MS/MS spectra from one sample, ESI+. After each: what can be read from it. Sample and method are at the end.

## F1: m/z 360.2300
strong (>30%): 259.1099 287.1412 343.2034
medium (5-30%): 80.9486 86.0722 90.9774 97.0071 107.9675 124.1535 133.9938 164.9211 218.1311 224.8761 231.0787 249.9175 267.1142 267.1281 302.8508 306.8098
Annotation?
The ion is C18H35NO4P+. This ion alone may not settle the call. (p = 0.95). It comes off at 161 s. CE 27.5.
Peaks:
287.1412: C14H24O4P+ (C4H11N lost)
259.1099: C12H20O4P+ (C6H15N lost)
231.0787: C10H16O4P+ (C8H19N lost)

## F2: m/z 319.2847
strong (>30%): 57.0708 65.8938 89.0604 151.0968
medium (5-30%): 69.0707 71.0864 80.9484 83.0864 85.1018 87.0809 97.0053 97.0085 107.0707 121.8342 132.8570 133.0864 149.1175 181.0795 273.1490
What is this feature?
Likely formula C18H38O4 ([M+H]+, ion C18H39O4+). Likely class: Organooxygen compounds. (p = 0.93). It comes off at 150 s. CE 27.5.
Structure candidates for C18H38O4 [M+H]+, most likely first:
Triethylene Glycol Monododecyl Ether, CCCCCCCCCCCCOCCOCCOCCO: 30%
other: 70%
Peaks:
151.0968: C6H15O4+ (C12H24 lost)
149.1175: C7H17O3+ (C11H22O lost)
107.0707: C4H11O3+
87.0809: C5H11O+
85.1018: C6H13+
83.0864: C6H11+
71.0864: C5H11+
69.0707: C5H9+
57.0708: C4H9+

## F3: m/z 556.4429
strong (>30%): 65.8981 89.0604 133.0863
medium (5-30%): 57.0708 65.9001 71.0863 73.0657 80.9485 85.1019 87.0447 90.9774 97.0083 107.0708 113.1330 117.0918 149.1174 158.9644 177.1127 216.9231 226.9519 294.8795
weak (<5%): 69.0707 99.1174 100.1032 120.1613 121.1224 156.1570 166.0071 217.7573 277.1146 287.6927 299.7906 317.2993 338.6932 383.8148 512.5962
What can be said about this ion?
Likely formula C28H58O9 ([M+NH4]+, ion C28H62NO9+). Likely class: Organooxygen compounds. (p = 0.98). It comes off at 175 s. CE 27.5.
Structure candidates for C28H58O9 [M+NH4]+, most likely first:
Octaethylene glycol monododecyl ether, CCCCCCCCCCCCOCCOCCOCCOCCOCCOCCOCCOCCO: 46%
CCCCCCOCCOCCOCCOCCOCCOCCOCCOCCOCCCCCC: 4%
other: 50%
Peaks:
177.1127: C8H17O4+
149.1174: C7H17O3+
133.0863: C6H13O3+
117.0918: C6H13O2+
113.1330: C8H17+
107.0708: C4H11O3+
99.1174: C7H15+
89.0604: C4H9O2+
87.0447: C4H7O2+
85.1019: C6H13+
73.0657: C4H9O+
71.0863: C5H11+
69.0707: C5H9+
57.0708: C4H9+

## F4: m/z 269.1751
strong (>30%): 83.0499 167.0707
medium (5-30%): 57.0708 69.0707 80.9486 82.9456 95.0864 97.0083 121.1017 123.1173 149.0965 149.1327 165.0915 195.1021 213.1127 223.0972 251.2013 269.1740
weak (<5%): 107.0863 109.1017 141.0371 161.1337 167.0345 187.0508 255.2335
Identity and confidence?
The ion is C15H25O4+. (p = 0.90). It comes off at 75 s. CE 27.5.
Peaks:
269.1740: C15H25O4+ (precursor)
213.1127: C11H17O4+ (C4H8 lost)
195.1021: C11H15O3+ (C4H10O lost)
167.0707: C9H11O3+ (C6H14O lost)
165.0915: C10H13O2+ (C5H12O2 lost)
161.1337: C12H17+ (C3H8O4 lost)
149.1327: C11H17+ (C4H8O4 lost)
149.0965: C10H13O+ (C5H12O3 lost)
123.1173: C9H15+ (C6H10O4 lost)
121.1017: C9H13+ (C6H12O4 lost)
109.1017: C8H13+ (C7H12O4 lost)
107.0863: C8H11+ (C7H14O4 lost)
95.0864: C7H11+ (C8H14O4 lost)
83.0499: C5H7O+ (C10H18O3 lost)
69.0707: C5H9+
57.0708: C4H9+

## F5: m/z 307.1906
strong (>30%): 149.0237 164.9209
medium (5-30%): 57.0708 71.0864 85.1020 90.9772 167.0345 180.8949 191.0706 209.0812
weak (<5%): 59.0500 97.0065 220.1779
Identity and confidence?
Likely formula C18H26O4 ([M+H]+, ion C18H27O4+). (p = 0.92). It comes off at 463 s. CE 27.5.
Peaks:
209.0812: C11H13O4+ (C7H14 lost)
191.0706: C11H11O3+ (C7H16O lost)
167.0345: C8H7O4+ (C10H20 lost)
149.0237: C8H5O3+ (C10H22O lost)
85.1020: C6H13+
71.0864: C5H11+
57.0708: C4H9+

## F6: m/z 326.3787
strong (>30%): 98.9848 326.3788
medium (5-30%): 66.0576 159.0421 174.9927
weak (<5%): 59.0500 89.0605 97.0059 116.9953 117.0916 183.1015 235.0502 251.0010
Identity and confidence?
No confident match or formula. It comes off at 536 s. CE 27.5.

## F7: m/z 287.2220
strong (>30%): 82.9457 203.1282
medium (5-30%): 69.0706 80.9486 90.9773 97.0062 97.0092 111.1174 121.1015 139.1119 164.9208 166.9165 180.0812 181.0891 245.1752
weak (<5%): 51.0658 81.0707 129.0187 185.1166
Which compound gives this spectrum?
Likely formula C16H30O4 ([M+H]+, ion C16H31O4+). Likely class: Fatty Acyls. (p = 0.96). It comes off at 148 s. CE 27.5.
Peaks:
245.1752: C13H25O4+ (C3H6 lost)
203.1282: C10H19O4+ (C6H12 lost)
139.1119: C9H15O+ (C7H16O3 lost)
121.1015: C9H13+ (C7H18O4 lost)
111.1174: C8H15+ (C8H16O4 lost)
81.0707: C6H9+
69.0706: C5H9+

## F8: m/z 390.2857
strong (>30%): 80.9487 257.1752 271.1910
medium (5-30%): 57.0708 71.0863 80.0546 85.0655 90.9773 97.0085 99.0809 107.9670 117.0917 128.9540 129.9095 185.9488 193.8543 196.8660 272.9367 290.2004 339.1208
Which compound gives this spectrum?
Likely formula C20H36O6 ([M+NH4]+, ion C20H40NO6+). Likely class: Glycerolipids. (p = 0.97). It comes off at 209 s. CE 27.5.
Structure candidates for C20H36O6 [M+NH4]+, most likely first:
CCCCCC(=O)OCC(COC(=O)CCCC)OC(=O)CCCCC (in silico): 5%
CCCCCC(=O)OCC(COC(=O)CCCCC)OC(=O)CCCC (in silico): 5%
other: 90%
Peaks:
271.1910: C15H27O4+ (C5H13NO2 lost)
257.1752: C14H25O4+ (C6H15NO2 lost)
117.0917: C6H13O2+
99.0809: C6H11O+
85.0655: C5H9O+
71.0863: C5H11+
57.0708: C4H9+

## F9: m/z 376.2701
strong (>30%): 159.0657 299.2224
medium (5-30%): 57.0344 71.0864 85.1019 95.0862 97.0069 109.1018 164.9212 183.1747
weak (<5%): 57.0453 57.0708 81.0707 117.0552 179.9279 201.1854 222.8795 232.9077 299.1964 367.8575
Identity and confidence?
Likely formula C19H34O6 ([M+NH4]+, ion C19H38NO6+). Likely class: Glycerolipids. (p = 0.99). It comes off at 200 s. CE 27.5.
Peaks:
299.2224: C17H31O4+ (C2H7NO2 lost)
201.1854: C12H25O2+ (C7H13NO4 lost)
183.1747: C12H23O+ (C7H15NO5 lost)
159.0657: C7H11O4+
117.0552: C5H9O3+
109.1018: C8H13+
95.0862: C7H11+
85.1019: C6H13+
71.0864: C5H11+
57.0344: C3H5O+

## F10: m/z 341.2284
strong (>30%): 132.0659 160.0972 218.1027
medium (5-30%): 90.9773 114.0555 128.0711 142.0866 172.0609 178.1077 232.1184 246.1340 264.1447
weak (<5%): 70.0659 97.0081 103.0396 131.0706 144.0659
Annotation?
The ion is C14H33N2O7+. This ion alone may not settle the call. (p = 0.98). It comes off at 52 s. CE 27.5.
Peaks:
264.1447: C11H22NO6+ (C3H11NO lost)
246.1340: C11H20NO5+ (C3H13NO2 lost)
178.1077: C7H16NO4+ (C7H17NO3 lost)
172.0609: C7H10NO4+ (C7H23NO3 lost)
160.0972: C7H14NO3+ (C7H19NO4 lost)
142.0866: C7H12NO2+ (C7H21NO5 lost)
132.0659: C5H10NO3+
128.0711: C6H10NO2+
114.0555: C5H8NO2+

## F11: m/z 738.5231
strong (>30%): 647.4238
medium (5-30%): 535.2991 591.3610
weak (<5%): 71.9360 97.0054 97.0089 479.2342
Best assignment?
Unknown. It comes off at 562 s. CE 27.5.

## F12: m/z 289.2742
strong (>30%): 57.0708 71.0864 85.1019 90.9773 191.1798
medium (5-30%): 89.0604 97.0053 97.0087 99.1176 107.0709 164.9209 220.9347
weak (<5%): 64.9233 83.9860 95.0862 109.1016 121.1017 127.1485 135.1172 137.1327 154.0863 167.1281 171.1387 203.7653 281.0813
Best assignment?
Likely formula C17H36O3 ([M+H]+, ion C17H37O3+). Likely class: Organooxygen compounds. (p = 0.96). It comes off at 191 s. CE 27.5.
Structure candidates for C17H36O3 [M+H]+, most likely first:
2-(2-tridecoxyethoxy)ethanol, CCCCCCCCCCCCCOCCOCCO: 30%
2-[2-(11-methyldodecoxy)ethoxy]ethanol, CC(C)CCCCCCCCCCOCCOCCO: 4%
other: 66%
Peaks:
191.1798: C14H23+ (C3H14O3 lost)
121.1017: C9H13+ (C8H24O3 lost)
109.1016: C8H13+ (C9H24O3 lost)
107.0709: C4H11O3+ (C13H26 lost)
99.1176: C7H15+ (C10H22O3 lost)
95.0862: C7H11+ (C10H26O3 lost)
85.1019: C6H13+
71.0864: C5H11+
57.0708: C4H9+

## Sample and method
Organism: Homo sapiens
MS platform: Thermo Q Exactive Orbitrap
Study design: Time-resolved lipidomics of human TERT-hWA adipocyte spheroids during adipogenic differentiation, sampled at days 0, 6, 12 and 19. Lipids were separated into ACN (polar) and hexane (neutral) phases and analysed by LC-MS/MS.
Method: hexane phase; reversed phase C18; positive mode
Material: Adipocyte spheroids
Time: day 6
Treatment: adipogenic differentiation cocktail
Extract: hexane phase
Strain: TERT-hWA
Data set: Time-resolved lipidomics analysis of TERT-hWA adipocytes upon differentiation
